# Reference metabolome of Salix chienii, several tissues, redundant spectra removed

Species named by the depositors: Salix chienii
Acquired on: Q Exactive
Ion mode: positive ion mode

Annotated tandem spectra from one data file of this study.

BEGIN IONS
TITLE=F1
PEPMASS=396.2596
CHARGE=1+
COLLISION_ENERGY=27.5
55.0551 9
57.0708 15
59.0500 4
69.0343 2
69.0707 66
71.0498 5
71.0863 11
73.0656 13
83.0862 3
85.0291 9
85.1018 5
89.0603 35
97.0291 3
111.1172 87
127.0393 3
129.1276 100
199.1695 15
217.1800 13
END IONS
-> C18H38NO8+; most likely C18H34O8 as [M+NH4]+. No structure assigned.
Peak assignments: 55.0551 C4H7+; 57.0708 C4H9+; 59.0500 C3H7O+; 69.0707 C5H9+; 71.0498 C4H7O+; 71.0863 C5H11+; 73.0656 C4H9O+; 85.0291 C4H5O2+; 85.1018 C6H13+; 89.0603 C4H9O2+; 111.1172 C8H15+; 129.1276 C8H17O+; 199.1695 C12H23O2+; 217.1800 C12H25O3+

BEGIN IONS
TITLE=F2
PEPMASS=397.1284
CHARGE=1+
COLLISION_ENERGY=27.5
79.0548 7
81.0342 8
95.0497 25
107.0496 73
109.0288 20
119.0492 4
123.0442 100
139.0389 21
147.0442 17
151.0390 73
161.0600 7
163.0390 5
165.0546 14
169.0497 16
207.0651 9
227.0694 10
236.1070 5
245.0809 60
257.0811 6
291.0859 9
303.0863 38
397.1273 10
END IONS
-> C22H21O7+; most likely C22H20O7 as [M+H]+. No structure assigned.
Peak assignments: 79.0548 C6H7+; 81.0342 C5H5O+; 95.0497 C6H7O+; 107.0496 C7H7O+; 109.0288 C6H5O2+; 119.0492 C8H7O+; 123.0442 C7H7O2+; 139.0389 C7H7O3+; 147.0442 C9H7O2+; 151.0390 C8H7O3+; 161.0600 C10H9O2+; 163.0390 C9H7O3+; 165.0546 C9H9O3+; 169.0497 C8H9O4+; 207.0651 C11H11O4+; 245.0809 C14H13O4+; 257.0811 C15H13O4+; 291.0859 C15H15O6+; 303.0863 C16H15O6+ (loss of C6H6O); 397.1273 precursor

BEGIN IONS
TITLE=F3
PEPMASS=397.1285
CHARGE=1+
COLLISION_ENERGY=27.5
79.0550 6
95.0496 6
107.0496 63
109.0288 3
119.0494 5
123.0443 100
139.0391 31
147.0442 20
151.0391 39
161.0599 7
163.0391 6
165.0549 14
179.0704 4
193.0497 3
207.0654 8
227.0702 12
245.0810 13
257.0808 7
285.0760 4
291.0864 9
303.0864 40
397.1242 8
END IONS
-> The ion is C22H21O7+.
Peak assignments: 79.0550 C6H7+; 95.0496 C6H7O+; 107.0496 C7H7O+; 119.0494 C8H7O+; 123.0443 C7H7O2+; 139.0391 C7H7O3+; 147.0442 C9H7O2+; 151.0391 C8H7O3+; 161.0599 C10H9O2+; 163.0391 C9H7O3+; 165.0549 C9H9O3+; 207.0654 C11H11O4+; 227.0702 C14H11O3+; 245.0810 C14H13O4+; 257.0808 C15H13O4+; 285.0760 C16H13O5+; 291.0864 C15H15O6+; 303.0864 C16H15O6+ (loss of C6H6O)

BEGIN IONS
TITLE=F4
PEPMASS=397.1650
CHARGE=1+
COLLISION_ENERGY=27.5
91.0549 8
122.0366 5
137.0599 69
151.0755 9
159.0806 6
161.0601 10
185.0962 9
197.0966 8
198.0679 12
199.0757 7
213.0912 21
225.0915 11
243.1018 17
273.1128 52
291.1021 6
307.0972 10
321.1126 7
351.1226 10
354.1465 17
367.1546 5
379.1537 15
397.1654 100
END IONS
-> The ion is C23H25O6+.
Peak assignments: 91.0549 C7H7+; 137.0599 C8H9O2+; 151.0755 C9H11O2+; 159.0806 C11H11O+; 161.0601 C10H9O2+; 185.0962 C13H13O+; 197.0966 C14H13O+; 198.0679 C13H10O2+•; 199.0757 C13H11O2+; 213.0912 C14H13O2+; 225.0915 C15H13O2+; 243.1018 C15H15O3+; 273.1128 C16H17O4+; 291.1021 C19H15O3+; 307.0972 C19H15O4+ (loss of C4H10O2); 321.1126 C20H17O4+ (loss of C3H8O2); 351.1226 C21H19O5+ (loss of C2H6O); 354.1465 C21H22O5+•; 367.1546 C22H23O5+ (loss of CH2O); 379.1537 C23H23O5+ (loss of H2O); 397.1654 precursor

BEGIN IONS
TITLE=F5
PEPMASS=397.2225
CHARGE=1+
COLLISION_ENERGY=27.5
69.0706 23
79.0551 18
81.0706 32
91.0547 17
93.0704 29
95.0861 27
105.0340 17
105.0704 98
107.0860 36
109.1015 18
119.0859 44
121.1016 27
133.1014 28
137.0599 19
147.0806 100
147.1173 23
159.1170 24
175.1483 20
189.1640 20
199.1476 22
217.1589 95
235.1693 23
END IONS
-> C21H33O7+; most likely C21H32O7 as [M+H]+. No structure assigned.
Peak assignments: 69.0706 C5H9+; 79.0551 C6H7+; 81.0706 C6H9+; 91.0547 C7H7+; 93.0704 C7H9+; 95.0861 C7H11+; 105.0340 C7H5O+; 105.0704 C8H9+; 107.0860 C8H11+; 109.1015 C8H13+; 119.0859 C9H11+; 121.1016 C9H13+; 133.1014 C10H13+; 137.0599 C8H9O2+; 147.0806 C10H11O+; 147.1173 C11H15+; 159.1170 C12H15+; 175.1483 C13H19+; 189.1640 C14H21+; 199.1476 C15H19+; 217.1589 C15H21O+; 235.1693 C15H23O2+

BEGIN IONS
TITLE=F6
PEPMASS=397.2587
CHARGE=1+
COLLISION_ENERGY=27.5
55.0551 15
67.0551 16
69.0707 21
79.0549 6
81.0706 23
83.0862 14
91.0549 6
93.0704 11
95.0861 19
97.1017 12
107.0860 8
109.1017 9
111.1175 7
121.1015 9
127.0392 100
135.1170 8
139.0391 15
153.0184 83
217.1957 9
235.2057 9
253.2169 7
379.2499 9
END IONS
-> The ion is C22H37O6+.
Peak assignments: 55.0551 C4H7+; 67.0551 C5H7+; 69.0707 C5H9+; 79.0549 C6H7+; 81.0706 C6H9+; 83.0862 C6H11+; 91.0549 C7H7+; 93.0704 C7H9+; 95.0861 C7H11+; 97.1017 C7H13+; 107.0860 C8H11+; 109.1017 C8H13+; 111.1175 C8H15+; 121.1015 C9H13+; 127.0392 C6H7O3+; 135.1170 C10H15+; 139.0391 C7H7O3+; 153.0184 C7H5O4+; 217.1957 C16H25+; 235.2057 C16H27O+; 253.2169 C16H29O2+; 379.2499 C22H35O5+ (loss of H2O)

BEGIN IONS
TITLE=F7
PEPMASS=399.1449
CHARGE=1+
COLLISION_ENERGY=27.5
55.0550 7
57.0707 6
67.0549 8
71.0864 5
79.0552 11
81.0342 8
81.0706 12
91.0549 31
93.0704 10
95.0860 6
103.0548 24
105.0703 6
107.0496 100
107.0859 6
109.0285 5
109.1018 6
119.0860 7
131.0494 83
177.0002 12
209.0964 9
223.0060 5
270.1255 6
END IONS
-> C22H23O7+; most likely C22H22O7 as [M+H]+. No structure assigned.
Peak assignments: 55.0550 C4H7+; 57.0707 C4H9+; 67.0549 C5H7+; 71.0864 C5H11+; 79.0552 C6H7+; 81.0342 C5H5O+; 81.0706 C6H9+; 91.0549 C7H7+; 93.0704 C7H9+; 95.0860 C7H11+; 103.0548 C8H7+; 105.0703 C8H9+; 107.0496 C7H7O+; 107.0859 C8H11+; 109.0285 C6H5O2+; 109.1018 C8H13+; 119.0860 C9H11+; 131.0494 C9H7O+; 209.0964 C15H13O+

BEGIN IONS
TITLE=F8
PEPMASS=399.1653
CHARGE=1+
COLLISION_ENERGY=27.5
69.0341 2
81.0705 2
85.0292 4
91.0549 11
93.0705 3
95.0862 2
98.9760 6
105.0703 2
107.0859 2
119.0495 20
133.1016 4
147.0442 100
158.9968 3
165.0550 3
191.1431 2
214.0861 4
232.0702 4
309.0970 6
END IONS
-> C19H27O9+; most likely C19H26O9 as [M+H]+. No structure assigned.
Peak assignments: 91.0549 C7H7+; 119.0495 C8H7O+; 147.0442 C9H7O2+; 309.0970 C15H17O7+ (loss of C4H10O2)

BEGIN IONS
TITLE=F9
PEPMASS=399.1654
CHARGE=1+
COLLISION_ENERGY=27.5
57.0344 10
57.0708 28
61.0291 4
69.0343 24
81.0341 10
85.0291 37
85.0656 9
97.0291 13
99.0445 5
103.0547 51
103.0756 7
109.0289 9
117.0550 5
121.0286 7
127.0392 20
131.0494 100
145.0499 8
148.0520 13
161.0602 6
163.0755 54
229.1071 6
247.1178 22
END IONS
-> The ion is C19H27O9+.
Peak assignments: 57.0344 C3H5O+; 57.0708 C4H9+; 69.0343 C4H5O+; 81.0341 C5H5O+; 85.0291 C4H5O2+; 85.0656 C5H9O+; 97.0291 C5H5O2+; 99.0445 C5H7O2+; 103.0547 C8H7+; 103.0756 C5H11O2+; 109.0289 C6H5O2+; 117.0550 C5H9O3+; 121.0286 C7H5O2+; 127.0392 C6H7O3+; 131.0494 C9H7O+; 145.0499 C6H9O4+; 148.0520 C9H8O2+•; 161.0602 C10H9O2+; 163.0755 C10H11O2+; 229.1071 C11H17O5+; 247.1178 C11H19O6+

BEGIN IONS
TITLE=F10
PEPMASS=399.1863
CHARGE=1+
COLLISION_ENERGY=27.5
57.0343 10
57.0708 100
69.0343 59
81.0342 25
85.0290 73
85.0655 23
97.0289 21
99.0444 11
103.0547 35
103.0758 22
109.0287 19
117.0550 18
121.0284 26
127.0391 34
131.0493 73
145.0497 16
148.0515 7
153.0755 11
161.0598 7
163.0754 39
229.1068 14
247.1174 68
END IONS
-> C16H31O11+; most likely C16H30O11 as [M+H]+. No structure assigned.
Peak assignments: 57.0343 C3H5O+; 57.0708 C4H9+; 69.0343 C4H5O+; 81.0342 C5H5O+; 85.0290 C4H5O2+; 85.0655 C5H9O+; 97.0289 C5H5O2+; 99.0444 C5H7O2+; 103.0547 C8H7+; 103.0758 C5H11O2+; 109.0287 C6H5O2+; 117.0550 C5H9O3+; 121.0284 C7H5O2+; 127.0391 C6H7O3+; 131.0493 C9H7O+; 145.0497 C6H9O4+; 153.0755 C5H13O5+; 161.0598 C10H9O2+; 163.0754 C10H11O2+; 247.1174 C11H19O6+

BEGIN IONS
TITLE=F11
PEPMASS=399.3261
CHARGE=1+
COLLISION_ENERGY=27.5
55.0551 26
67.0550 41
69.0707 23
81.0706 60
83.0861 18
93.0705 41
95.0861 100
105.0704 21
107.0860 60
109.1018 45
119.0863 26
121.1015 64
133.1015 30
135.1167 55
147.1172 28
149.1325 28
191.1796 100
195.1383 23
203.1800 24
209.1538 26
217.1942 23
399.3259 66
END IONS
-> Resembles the [M+H-2H2O]+ spectrum of Obeticholic acid (CCC1C(O)C2C3CCC(C(C)CCC(=O)O)C3(C)CCC2C2(C)CCC(O)CC12, m/z 385.3101); the precursor differs by +CH2. Ion formula C27H43O2+. Suggests one more CH2 (methylated form or homolog). The link is tentative.
Peak assignments: 55.0551 C4H7+; 67.0550 C5H7+; 69.0707 C5H9+; 81.0706 C6H9+; 83.0861 C6H11+; 93.0705 C7H9+; 95.0861 C7H11+; 105.0704 C8H9+; 107.0860 C8H11+; 109.1018 C8H13+; 119.0863 C9H11+; 121.1015 C9H13+; 133.1015 C10H13+; 135.1167 C10H15+; 147.1172 C11H15+; 149.1325 C11H17+; 191.1796 C14H23+; 195.1383 C12H19O2+; 203.1800 C15H23+; 209.1538 C13H21O2+; 399.3259 precursor

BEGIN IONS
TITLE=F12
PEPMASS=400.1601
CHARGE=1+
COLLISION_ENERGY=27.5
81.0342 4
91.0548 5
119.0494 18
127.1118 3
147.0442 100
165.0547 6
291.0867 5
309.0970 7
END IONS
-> Tentative composition C18H26NO9+.
Peak assignments: 81.0342 C5H5O+; 91.0548 C7H7+; 119.0494 C8H7O+; 147.0442 C9H7O2+; 165.0547 C9H9O3+; 291.0867 C15H15O6+; 309.0970 C15H17O7+ (loss of C3H9NO2)

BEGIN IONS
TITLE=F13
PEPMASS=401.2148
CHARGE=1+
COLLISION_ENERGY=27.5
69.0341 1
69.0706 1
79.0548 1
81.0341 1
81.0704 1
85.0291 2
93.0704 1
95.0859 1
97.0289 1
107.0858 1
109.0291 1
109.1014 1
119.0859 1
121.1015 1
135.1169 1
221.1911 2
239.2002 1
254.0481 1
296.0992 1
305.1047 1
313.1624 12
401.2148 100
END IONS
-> C18H34NaO8+; most likely C18H34O8 as [M+Na]+. No structure assigned.
Peak assignments: 69.0341 C4H5O+; 69.0706 C5H9+; 79.0548 C6H7+; 81.0341 C5H5O+; 81.0704 C6H9+; 85.0291 C4H5O2+; 93.0704 C7H9+; 95.0859 C7H11+; 97.0289 C5H5O2+; 107.0858 C8H11+; 109.0291 C6H5O2+; 109.1014 C8H13+; 119.0859 C9H11+; 121.1015 C9H13+; 135.1169 C10H15+; 221.1911 C15H25O+; 239.2002 C15H27O2+; 313.1624 C14H26NaO6+ (loss of C4H8O2); 401.2148 precursor

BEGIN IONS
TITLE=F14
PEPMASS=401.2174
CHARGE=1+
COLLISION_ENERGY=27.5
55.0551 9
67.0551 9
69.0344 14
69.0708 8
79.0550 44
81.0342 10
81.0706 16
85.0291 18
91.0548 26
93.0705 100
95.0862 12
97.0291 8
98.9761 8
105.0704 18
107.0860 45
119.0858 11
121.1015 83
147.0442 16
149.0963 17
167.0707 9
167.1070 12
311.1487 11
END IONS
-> Tentative composition C20H33O8+.
Peak assignments: 55.0551 C4H7+; 67.0551 C5H7+; 69.0344 C4H5O+; 69.0708 C5H9+; 79.0550 C6H7+; 81.0342 C5H5O+; 81.0706 C6H9+; 85.0291 C4H5O2+; 91.0548 C7H7+; 93.0705 C7H9+; 95.0862 C7H11+; 97.0291 C5H5O2+; 105.0704 C8H9+; 107.0860 C8H11+; 119.0858 C9H11+; 121.1015 C9H13+; 147.0442 C9H7O2+; 149.0963 C10H13O+; 167.0707 C9H11O3+; 167.1070 C10H15O2+; 311.1487 C16H23O6+ (loss of C4H10O2)

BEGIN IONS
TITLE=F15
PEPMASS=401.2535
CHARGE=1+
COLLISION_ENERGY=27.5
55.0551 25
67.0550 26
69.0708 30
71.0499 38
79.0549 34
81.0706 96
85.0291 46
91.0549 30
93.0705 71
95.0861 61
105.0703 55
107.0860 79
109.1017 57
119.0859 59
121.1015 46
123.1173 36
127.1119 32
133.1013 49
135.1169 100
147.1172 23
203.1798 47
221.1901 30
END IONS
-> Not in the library, but it fragments like Linarionoside B (CC1=C(CCC(C)OC2OC(CO)C(O)C(O)C2O)C(C)(C)CC(O)C1) offset by +26.0157 = +C2H2. Likely C21H36O7, observed as [M+H]+. Likely change: C2H2 more (two carbons and a double bond). The formula is firmer than the structure.
Peak assignments: 55.0551 C4H7+; 67.0550 C5H7+; 69.0708 C5H9+; 71.0499 C4H7O+; 79.0549 C6H7+; 81.0706 C6H9+; 85.0291 C4H5O2+; 91.0549 C7H7+; 93.0705 C7H9+; 95.0861 C7H11+; 105.0703 C8H9+; 107.0860 C8H11+; 109.1017 C8H13+; 119.0859 C9H11+; 121.1015 C9H13+; 123.1173 C9H15+; 133.1013 C10H13+; 135.1169 C10H15+; 147.1172 C11H15+; 203.1798 C15H23+

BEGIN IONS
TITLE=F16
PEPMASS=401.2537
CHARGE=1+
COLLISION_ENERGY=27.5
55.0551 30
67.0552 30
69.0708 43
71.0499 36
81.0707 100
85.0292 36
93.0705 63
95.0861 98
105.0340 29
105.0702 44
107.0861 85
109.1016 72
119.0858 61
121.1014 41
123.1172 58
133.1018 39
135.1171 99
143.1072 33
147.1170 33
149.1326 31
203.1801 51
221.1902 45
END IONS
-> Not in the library, but it fragments like Linarionoside B (CC1=C(CCC(C)OC2OC(CO)C(O)C(O)C2O)C(C)(C)CC(O)C1) offset by +26.0157 = +C2H2. That gives C21H36O7 ([M+H]+). Most simply C2H2 more (two carbons and a double bond), position undetermined. Treat the relationship as a lead only.
Peak assignments: 55.0551 C4H7+; 67.0552 C5H7+; 69.0708 C5H9+; 71.0499 C4H7O+; 81.0707 C6H9+; 85.0292 C4H5O2+; 93.0705 C7H9+; 95.0861 C7H11+; 105.0702 C8H9+; 107.0861 C8H11+; 109.1016 C8H13+; 119.0858 C9H11+; 121.1014 C9H13+; 123.1172 C9H15+; 133.1018 C10H13+; 135.1171 C10H15+; 147.1170 C11H15+; 149.1326 C11H17+; 203.1801 C15H23+

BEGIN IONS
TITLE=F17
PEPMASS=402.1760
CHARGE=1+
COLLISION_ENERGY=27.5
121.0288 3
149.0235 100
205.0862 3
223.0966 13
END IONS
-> C18H28NO9+; most likely C18H24O9 as [M+NH4]+. No structure assigned. Likely class: Organooxygen compounds.
Ranked candidates for C18H24O9 [M+NH4]+: CCCCOC(=O)c1ccccc1C(=O)OC1OC(CO)C(O)C(O)C1O (in silico): 20%; CCCCC1(O)OC(=O)c2cccc(OC3OC(CO)C(O)C(O)C3O)c21: 5%; other: 75%
Peak assignments: 149.0235 C8H5O3+; 223.0966 C12H15O4+

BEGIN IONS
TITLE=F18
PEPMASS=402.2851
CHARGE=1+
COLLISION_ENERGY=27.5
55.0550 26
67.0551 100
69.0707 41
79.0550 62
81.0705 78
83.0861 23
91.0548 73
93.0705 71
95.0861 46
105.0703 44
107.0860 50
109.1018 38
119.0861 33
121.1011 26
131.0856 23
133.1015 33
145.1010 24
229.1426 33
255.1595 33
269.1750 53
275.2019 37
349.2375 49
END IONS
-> C21H40NO6+; most likely C21H36O6 as [M+NH4]+. No structure assigned.
Peak assignments: 55.0550 C4H7+; 67.0551 C5H7+; 69.0707 C5H9+; 79.0550 C6H7+; 81.0705 C6H9+; 83.0861 C6H11+; 91.0548 C7H7+; 93.0705 C7H9+; 95.0861 C7H11+; 105.0703 C8H9+; 107.0860 C8H11+; 109.1018 C8H13+; 119.0861 C9H11+; 121.1011 C9H13+; 131.0856 C10H11+; 133.1015 C10H13+; 145.1010 C11H13+; 255.1595 C14H23O4+; 269.1750 C15H25O4+; 275.2019 C18H27O2+; 349.2375 C21H33O4+ (loss of 2 H2O + NH3)

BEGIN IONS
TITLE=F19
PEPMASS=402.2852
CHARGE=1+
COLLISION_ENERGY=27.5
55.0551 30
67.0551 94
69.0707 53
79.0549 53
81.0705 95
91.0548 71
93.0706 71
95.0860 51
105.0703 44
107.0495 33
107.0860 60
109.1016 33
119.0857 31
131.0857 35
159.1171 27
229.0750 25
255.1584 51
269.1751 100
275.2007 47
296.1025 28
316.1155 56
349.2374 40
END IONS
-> C21H40NO6+; most likely C21H36O6 as [M+NH4]+. No structure assigned.
Peak assignments: 55.0551 C4H7+; 67.0551 C5H7+; 69.0707 C5H9+; 79.0549 C6H7+; 81.0705 C6H9+; 91.0548 C7H7+; 93.0706 C7H9+; 95.0860 C7H11+; 105.0703 C8H9+; 107.0495 C7H7O+; 107.0860 C8H11+; 109.1016 C8H13+; 119.0857 C9H11+; 131.0857 C10H11+; 159.1171 C12H15+; 255.1584 C14H23O4+; 269.1751 C15H25O4+; 275.2007 C18H27O2+; 349.2374 C21H33O4+ (loss of 2 H2O + NH3)

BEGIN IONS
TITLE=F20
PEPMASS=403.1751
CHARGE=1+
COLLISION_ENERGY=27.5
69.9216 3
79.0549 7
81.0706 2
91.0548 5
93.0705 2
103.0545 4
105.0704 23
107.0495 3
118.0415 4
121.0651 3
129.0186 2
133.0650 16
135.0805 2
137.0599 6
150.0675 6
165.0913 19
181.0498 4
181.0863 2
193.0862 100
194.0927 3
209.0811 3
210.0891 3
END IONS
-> The ion is C22H27O7+.
Peak assignments: 79.0549 C6H7+; 91.0548 C7H7+; 103.0545 C8H7+; 105.0704 C8H9+; 133.0650 C9H9O+; 137.0599 C8H9O2+; 165.0913 C10H13O2+; 193.0862 C11H13O3+

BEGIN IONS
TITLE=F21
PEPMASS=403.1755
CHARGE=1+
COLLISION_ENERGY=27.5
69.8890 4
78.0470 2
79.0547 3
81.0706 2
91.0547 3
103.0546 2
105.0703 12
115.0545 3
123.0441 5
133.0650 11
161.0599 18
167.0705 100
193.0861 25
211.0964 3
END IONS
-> The ion is C22H27O7+.
Ranked candidates for C22H28O8 [M+H-H2O]+: COc1cc(CC(CO)Oc2c(OC)cc(C=CCO)cc2OC)cc(OC)c1O: 19%; other: 81%
Peak assignments: 105.0703 C8H9+; 123.0441 C7H7O2+; 133.0650 C9H9O+; 161.0599 C10H9O2+; 167.0705 C9H11O3+; 193.0861 C11H13O3+

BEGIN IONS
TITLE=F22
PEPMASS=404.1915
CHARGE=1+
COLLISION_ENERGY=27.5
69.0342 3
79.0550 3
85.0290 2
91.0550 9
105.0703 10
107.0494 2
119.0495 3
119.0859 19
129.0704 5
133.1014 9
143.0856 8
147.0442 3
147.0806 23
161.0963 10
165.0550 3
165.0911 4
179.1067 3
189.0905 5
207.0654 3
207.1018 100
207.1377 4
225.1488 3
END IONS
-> C18H30NO9+; most likely C18H26O9 as [M+NH4]+. No structure assigned.
Peak assignments: 91.0550 C7H7+; 105.0703 C8H9+; 119.0859 C9H11+; 129.0704 C10H9+; 133.1014 C10H13+; 143.0856 C11H11+; 147.0806 C10H11O+; 161.0963 C11H13O+; 189.0905 C12H13O2+; 207.1018 C12H15O3+; 207.1377 C13H19O2+

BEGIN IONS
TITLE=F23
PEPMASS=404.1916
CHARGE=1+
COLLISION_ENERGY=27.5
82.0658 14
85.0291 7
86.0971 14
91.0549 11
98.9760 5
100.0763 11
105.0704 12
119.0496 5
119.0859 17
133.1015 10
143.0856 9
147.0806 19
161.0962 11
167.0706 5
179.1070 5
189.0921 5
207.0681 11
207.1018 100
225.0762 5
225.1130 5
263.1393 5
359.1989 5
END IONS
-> C18H30NO9+; most likely C18H26O9 as [M+NH4]+. No structure assigned.
Peak assignments: 85.0291 C4H5O2+; 91.0549 C7H7+; 105.0704 C8H9+; 119.0496 C8H7O+; 119.0859 C9H11+; 133.1015 C10H13+; 143.0856 C11H11+; 147.0806 C10H11O+; 161.0962 C11H13O+; 167.0706 C9H11O3+; 179.1070 C11H15O2+; 189.0921 C12H13O2+; 207.0681 C14H9NO+•; 207.1018 C12H15O3+; 225.0762 C11H13O5+; 225.1130 C12H17O4+

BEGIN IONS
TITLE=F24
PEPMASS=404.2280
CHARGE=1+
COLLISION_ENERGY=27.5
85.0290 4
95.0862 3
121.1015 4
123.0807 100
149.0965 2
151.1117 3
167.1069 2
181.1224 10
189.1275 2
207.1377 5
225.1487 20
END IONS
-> C19H34NO8+; most likely C19H30O8 as [M+NH4]+. No structure assigned.
Ranked candidates for C19H30O8 [M+NH4]+: CC1=CC(=O)CC(C)(C)C1C1OC1C(C)OC1OC(CO)C(O)C(O)C1O (in silico): 7%; CC(=O)CCC1=C(C)C(=O)C(OC2OC(CO)C(O)C(O)C2O)CC1(C)C: 6%; other: 87%
Peak assignments: 121.1015 C9H13+; 123.0807 C8H11O+; 181.1224 C11H17O2+; 207.1377 C13H19O2+; 225.1487 C13H21O3+

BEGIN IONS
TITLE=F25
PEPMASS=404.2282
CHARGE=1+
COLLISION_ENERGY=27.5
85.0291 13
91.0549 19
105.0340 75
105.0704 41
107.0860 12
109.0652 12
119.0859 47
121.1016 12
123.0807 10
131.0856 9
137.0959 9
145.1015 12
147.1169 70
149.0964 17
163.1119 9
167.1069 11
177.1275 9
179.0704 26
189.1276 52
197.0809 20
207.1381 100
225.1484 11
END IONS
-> C19H34NO8+; most likely C19H30O8 as [M+NH4]+. No structure assigned.
Peak assignments: 85.0291 C4H5O2+; 91.0549 C7H7+; 105.0340 C7H5O+; 105.0704 C8H9+; 107.0860 C8H11+; 109.0652 C7H9O+; 119.0859 C9H11+; 121.1016 C9H13+; 123.0807 C8H11O+; 131.0856 C10H11+; 137.0959 C9H13O+; 145.1015 C11H13+; 147.1169 C11H15+; 149.0964 C10H13O+; 163.1119 C11H15O+; 167.1069 C10H15O2+; 177.1275 C12H17O+; 179.0704 C10H11O3+; 189.1276 C13H17O+; 197.0809 C10H13O4+; 207.1381 C13H19O2+; 225.1484 C13H21O3+
